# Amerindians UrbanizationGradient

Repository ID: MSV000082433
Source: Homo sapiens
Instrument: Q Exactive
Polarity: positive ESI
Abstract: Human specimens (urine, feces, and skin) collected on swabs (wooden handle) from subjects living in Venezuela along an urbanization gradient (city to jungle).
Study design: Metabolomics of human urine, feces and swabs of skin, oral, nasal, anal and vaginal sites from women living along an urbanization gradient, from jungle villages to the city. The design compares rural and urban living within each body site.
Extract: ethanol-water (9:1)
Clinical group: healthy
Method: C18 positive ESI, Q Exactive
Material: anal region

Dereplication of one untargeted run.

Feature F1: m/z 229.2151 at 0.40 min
55.0548 16 C4H7+
57.0704 100 C4H9+
67.0546 46 C5H7+
69.0704 38 C5H9+
71.0498 7 C4H7O+
71.0859 63 C5H11+
75.0442 9 C3H7O2+
81.0701 20 C6H9+
83.0858 18 C6H11+
85.0652 12 C5H9O+
85.1014 36 C6H13+
89.0598 39
93.0699 10 C7H9+
95.0856 40 C7H11+
97.1009 9 C7H13+
99.0440 11
103.0753 35 C5H11O2+
109.1012 59 C8H13+
119.0857 17
133.1020 14
136.9227 8
147.0798 9
159.1163 13
173.1318 17
193.1218 10
229.2159 22 C14H29O2+ (precursor)
Interpretation: Ion C14H29O2+, likely [M+H]+ of C14H28O2; structure open.

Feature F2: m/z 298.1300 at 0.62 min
70.0653 12 C4H8N+
73.0650 13 C4H9O+
85.0285 21 C4H5O2+
87.0441 8 C4H7O2+
91.0542 10 C7H7+
95.0856 9 C7H11+
107.0492 7 C7H7O+
109.1012 7 C8H13+
112.0866 10
120.0807 49 C8H10N+
131.0576 22
132.0808 22 C9H10N+
144.0807 13 C10H10N+
145.0497 8 C6H9O4+
156.0806 11 C11H10N+
166.0863 16 C9H12NO2+
178.0865 7 C10H12NO2+
198.0904 10 C13H12NO+
216.1021 11 C13H14NO2+ (loss of CH6O4)
234.1124 100 C13H16NO3+ (loss of CH2O2 + H2O)
235.1158 7
237.1095 26
238.1127 7
252.1221 12 C13H18NO4+ (loss of CH2O2)
262.1072 49 C14H16NO4+ (loss of 2 H2O)
280.1175 100 C14H18NO5+ (loss of H2O)
281.1181 8
298.1324 12
Interpretation: Ion C14H20NO6+, likely [M+H]+ of C14H19NO6; structure open. Class: Carboxylic acids and derivatives.
Chance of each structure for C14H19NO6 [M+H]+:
O=C(O)C(Cc1ccccc1)NCC1(O)OCC(O)C1O, p=0.24
O=C(O)C(Cc1ccccc1)NCC(=O)C(O)C(O)CO, p=0.19
none of these, p=0.57

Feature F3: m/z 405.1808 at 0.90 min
199.0641 34 C12H9NO2+•
217.0749 57 C15H9N2+
227.0588 18 C13H9NO3+•
235.0863 6 C15H11N2O+
245.0695 100 C16H9N2O+
246.0737 3
263.0802 12 C16H11N2O2+
323.1525 2
341.1639 7 C23H21N2O+ (loss of CH2O2 + H2O)
359.1754 8 C23H23N2O2+ (loss of CH2O2)
Interpretation: Ion C24H25N2O4+; neutral C24H24N2O4, RDBE 14; structure open.

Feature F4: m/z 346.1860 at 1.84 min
55.0548 2 C4H7+
69.0338 3 C4H5O+
85.0286 29 C4H5O2+
89.0597 4
91.0390 2 C3H7O3+
97.0285 7 C5H5O2+
99.0441 3 C5H7O2+
107.0492 100 C7H7O+
108.0526 2
109.0285 2 C6H5O2+
125.0596 5
127.0389 10 C6H7O3+
133.0859 3
145.0497 13 C6H9O4+
149.0962 48 C10H13O+
153.0547 28
154.0625 5
170.0575 5
173.0598 4 C11H9O2+
180.0867 4
185.0809 74
215.1065 4 C14H15O2+
233.1173 2 C14H17O3+
Interpretation: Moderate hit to 2-[4-(3-hydroxybutyl)phenoxy]-6-(hydroxymethyl)oxane-3,4,5-triol, CC(O)CCc1ccc(OC2OC(CO)C(O)C(O)C2O)cc1; C16H24O7 as [M+NH4]+. The formula is firmer than the structure.

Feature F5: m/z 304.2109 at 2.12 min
81.0702 26 C6H9+
95.0857 27 C7H11+
97.0649 36 C6H9O+
99.0442 79 C5H7O2+
101.0601 34 C5H9O2+
109.0647 31 C7H9O+
111.0807 27 C7H11O+
123.0442 26 C7H7O2+
123.0802 32
125.0599 30 C7H9O2+
127.0754 23 C7H11O2+
137.0598 81 C8H9O2+
139.0389 52 C7H7O3+
139.0755 24 C8H11O2+
141.0907 32 C8H13O2+
149.0963 27 C10H13O+
151.0390 59 C8H7O3+
163.1120 34 C11H15O+
167.1068 22 C10H15O2+
183.1019 22
205.1226 58 C13H17O2+ (loss of C2H13NO3)
223.1331 100 C13H19O3+ (loss of C2H11NO2)
233.1178 27
241.1436 76 C13H21O4+ (loss of C2H9NO)
251.1280 74
259.1539 42 C13H23O5+ (loss of C2H7N)
268.0781 23
269.1382 71
Interpretation: Composition C15H30NO5+; not identified further. This ion alone may not settle the call.

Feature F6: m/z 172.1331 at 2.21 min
55.0548 10 C4H7+
56.0500 37 C3H6N+
56.9653 7
67.0546 19 C5H7+
69.0702 23 C5H9+
71.0495 8 C4H7O+
72.0447 8 C3H6NO+
81.0701 9 C6H9+ (loss of C3H9NO2)
83.0857 10 C6H11+ (loss of C3H7NO2)
85.0286 7 C4H5O2+ (loss of C5H13N)
89.0710 10
91.0543 8 C7H7+ (loss of C2H11NO2)
93.0700 9 C7H9+ (loss of C2H9NO2)
95.0856 13 C7H11+ (loss of C2H7NO2)
107.0856 8 C8H11+ (loss of CH7NO2)
109.1013 51 C8H13+ (loss of CH5NO2)
111.0804 6 C7H11O+ (loss of C2H7NO)
113.0597 9 C6H9O2+ (loss of C3H9N)
117.0385 9
119.0857 11 C9H11+ (loss of 2 H2O + NH3)
122.0193 16
125.0961 9
136.1122 7 C9H14N+ (loss of 2 H2O)
137.0962 14 C9H13O+ (loss of H2O + NH3)
148.9770 10
150.0143 26
154.1227 100 C9H16NO+ (loss of H2O)
172.1333 32 C9H18NO2+ (precursor)
Interpretation: Ion C9H18NO2+, likely [M+H]+ of C9H17NO2; structure open.

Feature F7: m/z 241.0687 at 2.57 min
71.0495 27 C4H7O+
81.0701 18 C6H9+
93.0700 22 C7H9+
95.0492 24 C6H7O+
95.0856 23 C7H11+
97.0649 17 C6H9O+
99.0441 100 C5H7O2+
107.0856 31
109.0649 27 C7H9O+
119.0856 19
121.1013 31
123.0804 36
125.0961 33
137.0963 26
139.1117 24
141.0911 18
145.1013 20
149.0962 16
159.1169 18
163.1119 32
165.0913 23
167.1067 17
177.1274 17
181.0476 29 C7H10NaO4+ (loss of C2H4O2)
183.1017 55
205.1226 35
223.1331 39
241.0682 19 C9H14NaO6+ (precursor)
Interpretation: Ion C9H14NaO6+, likely [M+Na]+ of C9H14O6; structure open.

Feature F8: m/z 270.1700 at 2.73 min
71.0495 22 C4H7O+
81.0701 31 C6H9+
93.0700 28 C7H9+
95.0856 27 C7H11+
97.0649 23 C6H9O+
99.0440 24 C5H7O2+
101.0598 30 C5H9O2+
105.0699 20 C8H9+
107.0856 34 C8H11+
109.0648 20 C7H9O+
111.0806 21 C7H11O+
114.0663 86
119.0856 27 C9H11+
121.1012 33
123.0804 24
125.0598 100 C7H9O2+
125.0962 49
127.0753 34 C7H11O2+
131.0857 20 C10H11+
138.0913 42
145.1013 21 C11H13+
147.1170 32 C11H15+
149.0961 50 C10H13O+
167.1070 19 C10H15O2+
209.1171 44 C12H17O3+ (loss of C2H7NO)
213.1122 34 C11H17O4+ (loss of C3H7N)
233.1537 29
251.1278 35
Interpretation: Composition C14H24NO4+; not identified further.
